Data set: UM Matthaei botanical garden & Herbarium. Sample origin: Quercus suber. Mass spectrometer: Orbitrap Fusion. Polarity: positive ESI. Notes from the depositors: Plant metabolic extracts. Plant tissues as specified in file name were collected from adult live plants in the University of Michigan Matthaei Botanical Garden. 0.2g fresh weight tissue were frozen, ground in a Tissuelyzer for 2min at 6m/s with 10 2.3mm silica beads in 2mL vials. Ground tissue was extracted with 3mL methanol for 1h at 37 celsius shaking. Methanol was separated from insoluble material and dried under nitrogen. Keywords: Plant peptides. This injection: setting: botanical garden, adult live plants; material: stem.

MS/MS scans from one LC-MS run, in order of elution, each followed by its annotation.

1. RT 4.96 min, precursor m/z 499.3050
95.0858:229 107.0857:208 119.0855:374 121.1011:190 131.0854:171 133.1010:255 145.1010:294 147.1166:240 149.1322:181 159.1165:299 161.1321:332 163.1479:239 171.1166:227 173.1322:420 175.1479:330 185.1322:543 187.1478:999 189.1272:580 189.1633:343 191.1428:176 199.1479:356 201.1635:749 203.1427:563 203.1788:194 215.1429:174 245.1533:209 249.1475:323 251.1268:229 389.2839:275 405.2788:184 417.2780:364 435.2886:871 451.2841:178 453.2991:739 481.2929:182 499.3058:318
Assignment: Composition C30H43O6+; not identified further. Class: Prenol lipids.
Peaks: 95.0858 = C7H11+ | 107.0857 = C8H11+ | 119.0855 = C9H11+ | 121.1011 = C9H13+ | 131.0854 = C10H11+ | 133.1010 = C10H13+ | 145.1010 = C11H13+ | 147.1166 = C11H15+ | 149.1322 = C11H17+ | 159.1165 = C12H15+ | 161.1321 = C12H17+ | 163.1479 = C12H19+ | 171.1166 = C13H15+ | 173.1322 = C13H17+ | 175.1479 = C13H19+ | 185.1322 = C14H17+ | 187.1478 = C14H19+ | 189.1272 = C13H17O+ | 189.1633 = C14H21+ | 191.1428 = C13H19O+ | 199.1479 = C15H19+ | 201.1635 = C15H21+ | 203.1427 = C14H19O+ | 203.1788 = C15H23+ | 215.1429 = C15H19O+ | 245.1533 = C16H21O2+ | 249.1475 = C15H21O3+ | 251.1268 = C14H19O4+ | 389.2839 = C28H37O+ loss of C2H6O5 | 405.2788 = C28H37O2+ loss of C2H6O4 | 417.2780 = C29H37O2+ loss of CH6O4 | 435.2886 = C29H39O3+ loss of CH2O2 + H2O | 451.2841 = C29H39O4+ loss of CH4O2 | 453.2991 = C29H41O4+ loss of CH2O2 | 481.2929 = C30H41O5+ loss of H2O | 499.3058 = C30H43O6+ (precursor)

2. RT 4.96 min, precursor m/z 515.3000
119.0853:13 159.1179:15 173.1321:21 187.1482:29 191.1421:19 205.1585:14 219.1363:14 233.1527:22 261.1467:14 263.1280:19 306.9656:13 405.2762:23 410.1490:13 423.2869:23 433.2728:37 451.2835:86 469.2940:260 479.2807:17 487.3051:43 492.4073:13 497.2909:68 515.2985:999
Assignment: Composition C30H43O7+; not identified further.
Peaks: 119.0853 = C9H11+ | 173.1321 = C13H17+ | 187.1482 = C14H19+ | 191.1421 = C13H19O+ | 205.1585 = C14H21O+ | 233.1527 = C15H21O2+ | 263.1280 = C15H19O4+ | 433.2728 = C29H37O3+ loss of CH6O4 | 451.2835 = C29H39O4+ loss of CH2O2 + H2O | 469.2940 = C29H41O5+ loss of CH2O2 | 487.3051 = C29H43O6+ loss of CO | 497.2909 = C30H41O6+ loss of H2O | 515.2985 = C30H43O7+ (precursor)

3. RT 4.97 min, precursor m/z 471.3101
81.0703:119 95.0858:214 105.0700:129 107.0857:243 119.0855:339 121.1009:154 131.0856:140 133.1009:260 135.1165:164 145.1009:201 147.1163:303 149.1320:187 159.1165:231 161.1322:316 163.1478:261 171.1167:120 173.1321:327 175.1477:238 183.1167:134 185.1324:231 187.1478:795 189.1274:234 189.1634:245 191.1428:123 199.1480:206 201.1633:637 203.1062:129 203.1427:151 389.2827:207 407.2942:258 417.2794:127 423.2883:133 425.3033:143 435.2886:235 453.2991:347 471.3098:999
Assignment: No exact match. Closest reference: Arjungenin, CC1(C)CCC2(C(=O)O)CCC3(C)C(=CCC4C5(C)CC(O)C(O)C(C)(CO)C5CCC43C)C2C1O ([M+H-H2O]+ 487.3418), shifted by -16.0313 (-CH4). Ion formula C29H43O5+. Treat the relationship as a lead only.
Peaks: 95.0858 = C7H11+ | 105.0700 = C8H9+ | 107.0857 = C8H11+ | 119.0855 = C9H11+ | 121.1009 = C9H13+ | 131.0856 = C10H11+ | 133.1009 = C10H13+ | 135.1165 = C10H15+ | 145.1009 = C11H13+ | 147.1163 = C11H15+ | 159.1165 = C12H15+ | 161.1322 = C12H17+ | 163.1478 = C12H19+ | 171.1167 = C13H15+ | 173.1321 = C13H17+ | 175.1477 = C13H19+ | 183.1167 = C14H15+ | 185.1324 = C14H17+ | 187.1478 = C14H19+ | 189.1274 = C13H17O+ | 189.1634 = C14H21+ | 191.1428 = C13H19O+ | 199.1480 = C15H19+ | 201.1633 = C15H21+ | 389.2827 = C28H37O+ loss of CH6O4 | 417.2794 = C29H37O2+ loss of 3 H2O | 423.2883 = C28H39O3+ loss of CH4O2 | 435.2886 = C29H39O3+ loss of 2 H2O | 453.2991 = C29H41O4+ loss of H2O | 471.3098 = C29H43O5+ (precursor)

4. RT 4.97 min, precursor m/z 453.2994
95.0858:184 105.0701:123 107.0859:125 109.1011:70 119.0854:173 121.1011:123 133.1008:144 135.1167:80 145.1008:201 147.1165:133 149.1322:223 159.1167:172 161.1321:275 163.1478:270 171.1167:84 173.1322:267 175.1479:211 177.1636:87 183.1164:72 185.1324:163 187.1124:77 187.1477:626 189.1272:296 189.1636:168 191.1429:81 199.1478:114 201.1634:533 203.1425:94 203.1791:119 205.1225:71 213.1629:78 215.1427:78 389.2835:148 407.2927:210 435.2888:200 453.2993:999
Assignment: Composition C29H41O4+; not identified further.
Peaks: 95.0858 = C7H11+ | 105.0701 = C8H9+ | 107.0859 = C8H11+ | 109.1011 = C8H13+ | 119.0854 = C9H11+ | 121.1011 = C9H13+ | 133.1008 = C10H13+ | 135.1167 = C10H15+ | 145.1008 = C11H13+ | 147.1165 = C11H15+ | 149.1322 = C11H17+ | 159.1167 = C12H15+ | 161.1321 = C12H17+ | 163.1478 = C12H19+ | 171.1167 = C13H15+ | 173.1322 = C13H17+ | 175.1479 = C13H19+ | 177.1636 = C13H21+ | 183.1164 = C14H15+ | 185.1324 = C14H17+ | 187.1124 = C13H15O+ | 187.1477 = C14H19+ | 189.1272 = C13H17O+ | 189.1636 = C14H21+ | 191.1429 = C13H19O+ | 199.1478 = C15H19+ | 201.1634 = C15H21+ | 203.1425 = C14H19O+ | 203.1791 = C15H23+ | 205.1225 = C13H17O2+ | 213.1629 = C16H21+ | 215.1427 = C15H19O+ | 389.2835 = C28H37O+ loss of CH2O2 + H2O | 407.2927 = C28H39O2+ loss of CH2O2 | 435.2888 = C29H39O3+ loss of H2O | 453.2993 = C29H41O4+ (precursor)

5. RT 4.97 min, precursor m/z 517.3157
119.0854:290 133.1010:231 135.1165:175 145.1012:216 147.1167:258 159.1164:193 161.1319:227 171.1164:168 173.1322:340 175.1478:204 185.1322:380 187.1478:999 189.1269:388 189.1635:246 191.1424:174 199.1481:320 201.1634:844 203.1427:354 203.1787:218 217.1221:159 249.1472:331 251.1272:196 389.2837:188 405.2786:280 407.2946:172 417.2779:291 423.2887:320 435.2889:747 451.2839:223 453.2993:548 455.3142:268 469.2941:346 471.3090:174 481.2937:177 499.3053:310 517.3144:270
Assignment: Composition C30H45O7+; not identified further.
Peaks: 119.0854 = C9H11+ | 133.1010 = C10H13+ | 135.1165 = C10H15+ | 145.1012 = C11H13+ | 147.1167 = C11H15+ | 159.1164 = C12H15+ | 161.1319 = C12H17+ | 171.1164 = C13H15+ | 173.1322 = C13H17+ | 175.1478 = C13H19+ | 185.1322 = C14H17+ | 187.1478 = C14H19+ | 189.1269 = C13H17O+ | 189.1635 = C14H21+ | 191.1424 = C13H19O+ | 199.1481 = C15H19+ | 201.1634 = C15H21+ | 203.1427 = C14H19O+ | 203.1787 = C15H23+ | 217.1221 = C14H17O2+ | 251.1272 = C14H19O4+ | 389.2837 = C28H37O+ loss of C2H8O6 | 405.2786 = C28H37O2+ loss of C2H8O5 | 407.2946 = C28H39O2+ loss of C2H6O5 | 417.2779 = C29H37O2+ loss of CH8O5 | 423.2887 = C28H39O3+ loss of C2H6O4 | 435.2889 = C29H39O3+ loss of CH6O4 | 451.2839 = C29H39O4+ loss of CH6O3 | 453.2993 = C29H41O4+ loss of CH2O2 + H2O | 455.3142 = C29H43O4+ loss of CH2O3 | 469.2941 = C29H41O5+ loss of CH4O2 | 471.3090 = C29H43O5+ loss of CH2O2 | 481.2937 = C30H41O5+ loss of 2 H2O | 499.3053 = C30H43O6+ loss of H2O | 517.3144 = C30H45O7+ (precursor)

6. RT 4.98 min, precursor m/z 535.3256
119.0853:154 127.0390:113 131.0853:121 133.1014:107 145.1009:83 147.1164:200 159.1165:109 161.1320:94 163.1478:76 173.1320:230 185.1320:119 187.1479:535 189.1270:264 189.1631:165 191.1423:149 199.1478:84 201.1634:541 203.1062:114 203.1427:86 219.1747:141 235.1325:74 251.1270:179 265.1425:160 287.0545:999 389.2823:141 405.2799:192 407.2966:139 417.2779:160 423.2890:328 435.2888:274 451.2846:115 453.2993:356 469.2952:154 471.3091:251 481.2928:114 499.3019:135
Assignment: Composition C30H47O8+; not identified further.
Peaks: 119.0853 = C9H11+ | 127.0390 = C6H7O3+ | 131.0853 = C10H11+ | 133.1014 = C10H13+ | 145.1009 = C11H13+ | 147.1164 = C11H15+ | 159.1165 = C12H15+ | 161.1320 = C12H17+ | 163.1478 = C12H19+ | 173.1320 = C13H17+ | 185.1320 = C14H17+ | 187.1479 = C14H19+ | 189.1270 = C13H17O+ | 189.1631 = C14H21+ | 191.1423 = C13H19O+ | 199.1478 = C15H19+ | 201.1634 = C15H21+ | 203.1062 = C13H15O2+ | 203.1427 = C14H19O+ | 219.1747 = C15H23O+ | 235.1325 = C14H19O3+ | 251.1270 = C14H19O4+ | 265.1425 = C15H21O4+ | 287.0545 = C15H11O6+ | 389.2823 = C28H37O+ loss of C2H10O7 | 417.2779 = C29H37O2+ loss of CH10O6 | 423.2890 = C28H39O3+ loss of C2H8O5 | 435.2888 = C29H39O3+ loss of CH8O5 | 451.2846 = C29H39O4+ loss of CH8O4 | 453.2993 = C29H41O4+ loss of CH6O4 | 469.2952 = C29H41O5+ loss of CH6O3 | 471.3091 = C29H43O5+ loss of CH2O2 + H2O | 481.2928 = C30H41O5+ loss of 3 H2O

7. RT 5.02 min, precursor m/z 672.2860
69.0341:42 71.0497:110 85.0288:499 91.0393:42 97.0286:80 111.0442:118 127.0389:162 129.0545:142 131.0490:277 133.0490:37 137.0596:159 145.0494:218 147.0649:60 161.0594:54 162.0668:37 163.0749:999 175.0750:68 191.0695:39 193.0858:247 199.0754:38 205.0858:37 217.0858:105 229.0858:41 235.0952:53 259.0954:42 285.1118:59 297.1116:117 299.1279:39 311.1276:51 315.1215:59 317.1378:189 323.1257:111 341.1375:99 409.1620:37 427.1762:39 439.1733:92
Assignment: Likely formula C31H42O15 ([M+NH4]+, ion C31H46NO15+).
Peaks: 69.0341 = C4H5O+ | 71.0497 = C4H7O+ | 85.0288 = C4H5O2+ | 91.0393 = C3H7O3+ | 97.0286 = C5H5O2+ | 111.0442 = C6H7O2+ | 127.0389 = C6H7O3+ | 129.0545 = C6H9O3+ | 131.0490 = C9H7O+ | 137.0596 = C8H9O2+ | 145.0494 = C6H9O4+ | 147.0649 = C6H11O4+ | 161.0594 = C10H9O2+ | 163.0749 = C10H11O2+ | 175.0750 = C11H11O2+ | 193.0858 = C11H13O3+ | 217.0858 = C13H13O3+ | 229.0858 = C14H13O3+ | 259.0954 = C15H15O4+ | 285.1118 = C17H17O4+ | 297.1116 = C18H17O4+ | 311.1276 = C19H19O4+ | 315.1215 = C18H19O5+ | 317.1378 = C18H21O5+ | 341.1375 = C20H21O5+

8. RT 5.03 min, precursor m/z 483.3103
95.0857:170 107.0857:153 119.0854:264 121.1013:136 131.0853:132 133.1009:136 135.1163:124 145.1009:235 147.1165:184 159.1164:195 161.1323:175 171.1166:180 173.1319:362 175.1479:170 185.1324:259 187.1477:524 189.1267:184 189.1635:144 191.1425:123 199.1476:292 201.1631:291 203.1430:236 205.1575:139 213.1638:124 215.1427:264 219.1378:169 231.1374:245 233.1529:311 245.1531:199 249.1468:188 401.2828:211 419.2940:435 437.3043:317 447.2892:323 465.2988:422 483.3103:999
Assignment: Composition C30H43O5+; not identified further.
Peaks: 95.0857 = C7H11+ | 107.0857 = C8H11+ | 119.0854 = C9H11+ | 121.1013 = C9H13+ | 131.0853 = C10H11+ | 133.1009 = C10H13+ | 135.1163 = C10H15+ | 145.1009 = C11H13+ | 147.1165 = C11H15+ | 159.1164 = C12H15+ | 161.1323 = C12H17+ | 171.1166 = C13H15+ | 173.1319 = C13H17+ | 175.1479 = C13H19+ | 185.1324 = C14H17+ | 187.1477 = C14H19+ | 189.1267 = C13H17O+ | 189.1635 = C14H21+ | 191.1425 = C13H19O+ | 199.1476 = C15H19+ | 201.1631 = C15H21+ | 203.1430 = C14H19O+ | 205.1575 = C14H21O+ | 213.1638 = C16H21+ | 215.1427 = C15H19O+ | 219.1378 = C14H19O2+ | 231.1374 = C15H19O2+ | 233.1529 = C15H21O2+ | 245.1531 = C16H21O2+ | 401.2828 = C29H37O+ loss of CH6O4 | 419.2940 = C29H39O2+ loss of CH2O2 + H2O | 437.3043 = C29H41O3+ loss of CH2O2 | 447.2892 = C30H39O3+ loss of 2 H2O | 465.2988 = C30H41O4+ loss of H2O | 483.3103 = C30H43O5+ (precursor)

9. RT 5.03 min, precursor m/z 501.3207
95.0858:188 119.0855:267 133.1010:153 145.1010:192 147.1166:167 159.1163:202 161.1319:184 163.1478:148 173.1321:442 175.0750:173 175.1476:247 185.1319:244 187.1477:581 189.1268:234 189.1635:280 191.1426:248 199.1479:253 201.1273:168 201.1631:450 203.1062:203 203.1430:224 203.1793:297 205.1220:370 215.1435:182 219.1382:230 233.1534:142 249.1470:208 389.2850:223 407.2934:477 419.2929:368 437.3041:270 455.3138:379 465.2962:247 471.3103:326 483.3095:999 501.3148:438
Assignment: Composition C30H45O6+; not identified further. Class: Prenol lipids.
Peaks: 95.0858 = C7H11+ | 119.0855 = C9H11+ | 133.1010 = C10H13+ | 145.1010 = C11H13+ | 147.1166 = C11H15+ | 159.1163 = C12H15+ | 161.1319 = C12H17+ | 163.1478 = C12H19+ | 173.1321 = C13H17+ | 175.0750 = C11H11O2+ | 175.1476 = C13H19+ | 185.1319 = C14H17+ | 187.1477 = C14H19+ | 189.1268 = C13H17O+ | 189.1635 = C14H21+ | 191.1426 = C13H19O+ | 199.1479 = C15H19+ | 201.1273 = C14H17O+ | 201.1631 = C15H21+ | 203.1062 = C13H15O2+ | 203.1430 = C14H19O+ | 203.1793 = C15H23+ | 205.1220 = C13H17O2+ | 215.1435 = C15H19O+ | 219.1382 = C14H19O2+ | 233.1534 = C15H21O2+ | 407.2934 = C28H39O2+ loss of C2H6O4 | 419.2929 = C29H39O2+ loss of CH6O4 | 437.3041 = C29H41O3+ loss of CH2O2 + H2O | 455.3138 = C29H43O4+ loss of CH2O2 | 471.3103 = C29H43O5+ loss of CH2O | 483.3095 = C30H43O5+ loss of H2O | 501.3148 = C30H45O6+ (precursor)

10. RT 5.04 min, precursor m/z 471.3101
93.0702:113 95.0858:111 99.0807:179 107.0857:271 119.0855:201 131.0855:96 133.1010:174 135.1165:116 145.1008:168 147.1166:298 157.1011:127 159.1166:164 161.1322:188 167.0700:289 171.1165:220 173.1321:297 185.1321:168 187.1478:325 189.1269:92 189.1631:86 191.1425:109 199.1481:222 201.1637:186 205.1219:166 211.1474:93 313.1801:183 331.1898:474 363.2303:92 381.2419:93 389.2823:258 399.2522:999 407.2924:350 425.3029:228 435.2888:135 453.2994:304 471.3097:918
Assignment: Composition C29H43O5+; not identified further.
Peaks: 93.0702 = C7H9+ | 95.0858 = C7H11+ | 99.0807 = C6H11O+ | 107.0857 = C8H11+ | 119.0855 = C9H11+ | 131.0855 = C10H11+ | 133.1010 = C10H13+ | 135.1165 = C10H15+ | 145.1008 = C11H13+ | 147.1166 = C11H15+ | 157.1011 = C12H13+ | 159.1166 = C12H15+ | 161.1322 = C12H17+ | 167.0700 = C9H11O3+ | 171.1165 = C13H15+ | 173.1321 = C13H17+ | 185.1321 = C14H17+ | 187.1478 = C14H19+ | 189.1269 = C13H17O+ | 189.1631 = C14H21+ | 191.1425 = C13H19O+ | 199.1481 = C15H19+ | 201.1637 = C15H21+ | 205.1219 = C13H17O2+ | 211.1474 = C16H19+ | 313.1801 = C20H25O3+ loss of C9H18O2 | 331.1898 = C20H27O4+ loss of C9H16O | 381.2419 = C25H33O3+ loss of C4H10O2 | 389.2823 = C28H37O+ loss of CH6O4 | 399.2522 = C25H35O4+ loss of C4H8O | 425.3029 = C28H41O3+ loss of CH2O2 | 435.2888 = C29H39O3+ loss of 2 H2O | 453.2994 = C29H41O4+ loss of H2O | 471.3097 = C29H43O5+ (precursor)

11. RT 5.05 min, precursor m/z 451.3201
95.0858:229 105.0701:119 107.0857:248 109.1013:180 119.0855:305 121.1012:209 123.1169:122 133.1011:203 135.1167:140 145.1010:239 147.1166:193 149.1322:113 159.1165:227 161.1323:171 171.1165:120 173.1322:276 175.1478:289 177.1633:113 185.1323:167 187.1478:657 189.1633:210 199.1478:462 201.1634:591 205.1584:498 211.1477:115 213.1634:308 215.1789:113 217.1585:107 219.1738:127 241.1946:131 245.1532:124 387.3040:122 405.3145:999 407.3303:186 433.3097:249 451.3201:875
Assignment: Composition C30H43O3+; not identified further. Class: Prenol lipids.
Peaks: 95.0858 = C7H11+ | 105.0701 = C8H9+ | 107.0857 = C8H11+ | 109.1013 = C8H13+ | 119.0855 = C9H11+ | 121.1012 = C9H13+ | 123.1169 = C9H15+ | 133.1011 = C10H13+ | 135.1167 = C10H15+ | 145.1010 = C11H13+ | 147.1166 = C11H15+ | 149.1322 = C11H17+ | 159.1165 = C12H15+ | 161.1323 = C12H17+ | 171.1165 = C13H15+ | 173.1322 = C13H17+ | 175.1478 = C13H19+ | 177.1633 = C13H21+ | 185.1323 = C14H17+ | 187.1478 = C14H19+ | 189.1633 = C14H21+ | 199.1478 = C15H19+ | 201.1634 = C15H21+ | 205.1584 = C14H21O+ | 211.1477 = C16H19+ | 213.1634 = C16H21+ | 215.1789 = C16H23+ | 217.1585 = C15H21O+ | 219.1738 = C15H23O+ | 241.1946 = C18H25+ | 245.1532 = C16H21O2+ | 387.3040 = C29H39+ loss of CH2O2 + H2O | 405.3145 = C29H41O+ loss of CH2O2 | 407.3303 = C29H43O+ loss of CO2 | 433.3097 = C30H41O2+ loss of H2O | 451.3201 = C30H43O3+ (precursor)

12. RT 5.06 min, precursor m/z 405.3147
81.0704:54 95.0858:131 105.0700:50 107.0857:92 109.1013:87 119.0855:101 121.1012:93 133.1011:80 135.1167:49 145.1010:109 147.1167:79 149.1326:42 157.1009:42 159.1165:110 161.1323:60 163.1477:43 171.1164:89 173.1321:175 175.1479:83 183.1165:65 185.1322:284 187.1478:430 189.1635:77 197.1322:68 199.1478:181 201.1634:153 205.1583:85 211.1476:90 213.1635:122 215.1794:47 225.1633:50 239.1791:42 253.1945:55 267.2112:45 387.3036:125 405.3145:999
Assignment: Tentative composition C29H41O+.
Peaks: 81.0704 = C6H9+ | 95.0858 = C7H11+ | 105.0700 = C8H9+ | 107.0857 = C8H11+ | 109.1013 = C8H13+ | 119.0855 = C9H11+ | 121.1012 = C9H13+ | 133.1011 = C10H13+ | 135.1167 = C10H15+ | 145.1010 = C11H13+ | 147.1167 = C11H15+ | 149.1326 = C11H17+ | 157.1009 = C12H13+ | 159.1165 = C12H15+ | 161.1323 = C12H17+ | 163.1477 = C12H19+ | 171.1164 = C13H15+ | 173.1321 = C13H17+ | 175.1479 = C13H19+ | 183.1165 = C14H15+ | 185.1322 = C14H17+ | 187.1478 = C14H19+ | 189.1635 = C14H21+ | 197.1322 = C15H17+ | 199.1478 = C15H19+ | 201.1634 = C15H21+ | 205.1583 = C14H21O+ | 211.1476 = C16H19+ loss of C13H22O | 213.1635 = C16H21+ loss of C13H20O | 215.1794 = C16H23+ loss of C13H18O | 225.1633 = C17H21+ loss of C12H20O | 239.1791 = C18H23+ loss of C11H18O | 253.1945 = C19H25+ loss of C10H16O | 267.2112 = C20H27+ loss of C9H14O | 387.3036 = C29H39+ loss of H2O | 405.3145 = C29H41O+ (precursor)

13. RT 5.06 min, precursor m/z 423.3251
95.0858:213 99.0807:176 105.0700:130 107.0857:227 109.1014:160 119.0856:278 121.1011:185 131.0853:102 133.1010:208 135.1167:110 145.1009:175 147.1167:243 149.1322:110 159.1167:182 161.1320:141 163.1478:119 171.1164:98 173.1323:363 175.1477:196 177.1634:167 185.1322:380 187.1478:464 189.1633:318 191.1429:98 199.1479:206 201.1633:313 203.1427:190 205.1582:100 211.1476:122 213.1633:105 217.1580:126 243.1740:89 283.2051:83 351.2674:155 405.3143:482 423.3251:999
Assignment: Composition C29H43O2+; not identified further.
Peaks: 95.0858 = C7H11+ | 99.0807 = C6H11O+ | 105.0700 = C8H9+ | 107.0857 = C8H11+ | 109.1014 = C8H13+ | 119.0856 = C9H11+ | 121.1011 = C9H13+ | 131.0853 = C10H11+ | 133.1010 = C10H13+ | 135.1167 = C10H15+ | 145.1009 = C11H13+ | 147.1167 = C11H15+ | 149.1322 = C11H17+ | 159.1167 = C12H15+ | 161.1320 = C12H17+ | 163.1478 = C12H19+ | 171.1164 = C13H15+ | 173.1323 = C13H17+ | 175.1477 = C13H19+ | 177.1634 = C13H21+ | 185.1322 = C14H17+ | 187.1478 = C14H19+ | 189.1633 = C14H21+ | 191.1429 = C13H19O+ | 199.1479 = C15H19+ | 201.1633 = C15H21+ | 203.1427 = C14H19O+ | 205.1582 = C14H21O+ | 211.1476 = C16H19+ | 213.1633 = C16H21+ | 217.1580 = C15H21O+ | 243.1740 = C17H23O+ loss of C12H20O | 283.2051 = C20H27O+ loss of C9H16O | 351.2674 = C25H35O+ loss of C4H8O | 405.3143 = C29H41O+ loss of H2O | 423.3251 = C29H43O2+ (precursor)

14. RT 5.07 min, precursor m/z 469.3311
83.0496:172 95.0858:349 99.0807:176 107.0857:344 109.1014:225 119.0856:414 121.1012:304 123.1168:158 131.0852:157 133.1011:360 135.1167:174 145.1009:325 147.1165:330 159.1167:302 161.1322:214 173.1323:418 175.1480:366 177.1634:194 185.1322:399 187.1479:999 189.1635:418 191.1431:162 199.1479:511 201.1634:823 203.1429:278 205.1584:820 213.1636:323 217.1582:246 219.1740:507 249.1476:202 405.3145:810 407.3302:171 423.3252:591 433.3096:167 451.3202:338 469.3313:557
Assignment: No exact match. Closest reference: a known compound, C=C(C)C1CCC2(C(=O)O)CCC3(C)C(CCC4C5(C)CCC(=O)C(C)(C)C5C(O)CC43C)C12 ([M+H]+ 471.3469), shifted by -2.0157 (-H2). Likely C30H44O4, observed as [M+H]+. Probably two fewer hydrogens (one more ring or double bond); the site is not known. The scaffold is a hypothesis.
Peaks: 95.0858 = C7H11+ | 107.0857 = C8H11+ | 109.1014 = C8H13+ | 119.0856 = C9H11+ | 121.1012 = C9H13+ | 123.1168 = C9H15+ | 131.0852 = C10H11+ | 133.1011 = C10H13+ | 135.1167 = C10H15+ | 145.1009 = C11H13+ | 147.1165 = C11H15+ | 159.1167 = C12H15+ | 161.1322 = C12H17+ | 173.1323 = C13H17+ | 175.1480 = C13H19+ | 177.1634 = C13H21+ | 185.1322 = C14H17+ | 187.1479 = C14H19+ | 189.1635 = C14H21+ | 191.1431 = C13H19O+ | 199.1479 = C15H19+ | 201.1634 = C15H21+ | 203.1429 = C14H19O+ | 205.1584 = C14H21O+ | 213.1636 = C16H21+ | 217.1582 = C15H21O+ | 219.1740 = C15H23O+ | 405.3145 = C29H41O+ loss of CH2O2 + H2O | 407.3302 = C29H43O+ loss of CH2O3 | 433.3096 = C30H41O2+ loss of 2 H2O | 451.3202 = C30H43O3+ loss of H2O | 469.3313 = C30H45O4+ (precursor)

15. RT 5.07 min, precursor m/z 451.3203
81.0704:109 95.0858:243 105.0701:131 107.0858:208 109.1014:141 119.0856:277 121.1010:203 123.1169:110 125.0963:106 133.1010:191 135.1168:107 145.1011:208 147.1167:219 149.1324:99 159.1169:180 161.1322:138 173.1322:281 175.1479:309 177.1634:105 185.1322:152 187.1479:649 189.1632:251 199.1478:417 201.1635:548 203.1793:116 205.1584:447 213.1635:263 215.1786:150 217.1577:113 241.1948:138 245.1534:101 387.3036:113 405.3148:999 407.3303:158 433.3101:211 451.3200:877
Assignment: Composition C30H43O3+; not identified further. Class: Prenol lipids.
Peaks: 81.0704 = C6H9+ | 95.0858 = C7H11+ | 105.0701 = C8H9+ | 107.0858 = C8H11+ | 109.1014 = C8H13+ | 119.0856 = C9H11+ | 121.1010 = C9H13+ | 123.1169 = C9H15+ | 125.0963 = C8H13O+ | 133.1010 = C10H13+ | 135.1168 = C10H15+ | 145.1011 = C11H13+ | 147.1167 = C11H15+ | 149.1324 = C11H17+ | 159.1169 = C12H15+ | 161.1322 = C12H17+ | 173.1322 = C13H17+ | 175.1479 = C13H19+ | 177.1634 = C13H21+ | 185.1322 = C14H17+ | 187.1479 = C14H19+ | 189.1632 = C14H21+ | 199.1478 = C15H19+ | 201.1635 = C15H21+ | 203.1793 = C15H23+ | 205.1584 = C14H21O+ | 213.1635 = C16H21+ | 215.1786 = C16H23+ | 217.1577 = C15H21O+ | 241.1948 = C18H25+ | 245.1534 = C16H21O2+ | 387.3036 = C29H39+ loss of CH2O2 + H2O | 405.3148 = C29H41O+ loss of CH2O2 | 407.3303 = C29H43O+ loss of CO2 | 433.3101 = C30H41O2+ loss of H2O | 451.3200 = C30H43O3+ (precursor)

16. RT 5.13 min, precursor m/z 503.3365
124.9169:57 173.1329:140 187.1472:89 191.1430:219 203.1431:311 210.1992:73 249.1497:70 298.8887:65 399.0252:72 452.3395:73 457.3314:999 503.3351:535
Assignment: Composition C30H47O6+; not identified further.
Ranked candidates for C30H46O6 [M+H]+: 0.14 CC1CCC2(C(=O)O)CCC3(C(=O)O)C(=CCC4C5(C)CC(O)C(O)C(C)(C)C5CCC43C)C2C1C | 0.86 other
Peaks: 173.1329 = C13H17+ | 187.1472 = C14H19+ | 191.1430 = C13H19O+ | 203.1431 = C14H19O+ | 457.3314 = C29H45O4+ loss of CH2O2 | 503.3351 = C30H47O6+ (precursor)

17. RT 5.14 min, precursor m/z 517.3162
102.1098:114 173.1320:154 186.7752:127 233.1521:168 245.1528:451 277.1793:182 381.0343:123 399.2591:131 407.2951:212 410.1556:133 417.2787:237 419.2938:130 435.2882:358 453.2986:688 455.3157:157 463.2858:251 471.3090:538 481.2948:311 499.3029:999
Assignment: Composition C30H45O7+; not identified further.
Peaks: 173.1320 = C13H17+ | 245.1528 = C16H21O2+ | 277.1793 = C17H25O3+ | 407.2951 = C28H39O2+ loss of C2H6O5 | 417.2787 = C29H37O2+ loss of CH8O5 | 419.2938 = C29H39O2+ loss of CH6O5 | 435.2882 = C29H39O3+ loss of CH6O4 | 453.2986 = C29H41O4+ loss of CH2O2 + H2O | 455.3157 = C29H43O4+ loss of CH2O3 | 471.3090 = C29H43O5+ loss of CH2O2 | 481.2948 = C30H41O5+ loss of 2 H2O | 499.3029 = C30H43O6+ loss of H2O

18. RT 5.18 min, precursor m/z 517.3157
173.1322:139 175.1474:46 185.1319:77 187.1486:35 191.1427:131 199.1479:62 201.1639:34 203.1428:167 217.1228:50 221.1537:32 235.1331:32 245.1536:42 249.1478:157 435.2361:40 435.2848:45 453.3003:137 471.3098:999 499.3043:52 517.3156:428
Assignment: Likely formula C30H44O7 ([M+H]+, ion C30H45O7+).
Peaks: 173.1322 = C13H17+ | 175.1474 = C13H19+ | 185.1319 = C14H17+ | 191.1427 = C13H19O+ | 199.1479 = C15H19+ | 203.1428 = C14H19O+ | 217.1228 = C14H17O2+ | 245.1536 = C16H21O2+ | 249.1478 = C15H21O3+ | 435.2361 = C24H35O7+ loss of C6H10 | 453.3003 = C29H41O4+ loss of CH2O2 + H2O | 471.3098 = C29H43O5+ loss of CH2O2 | 499.3043 = C30H43O6+ loss of H2O | 517.3156 = C30H45O7+ (precursor)
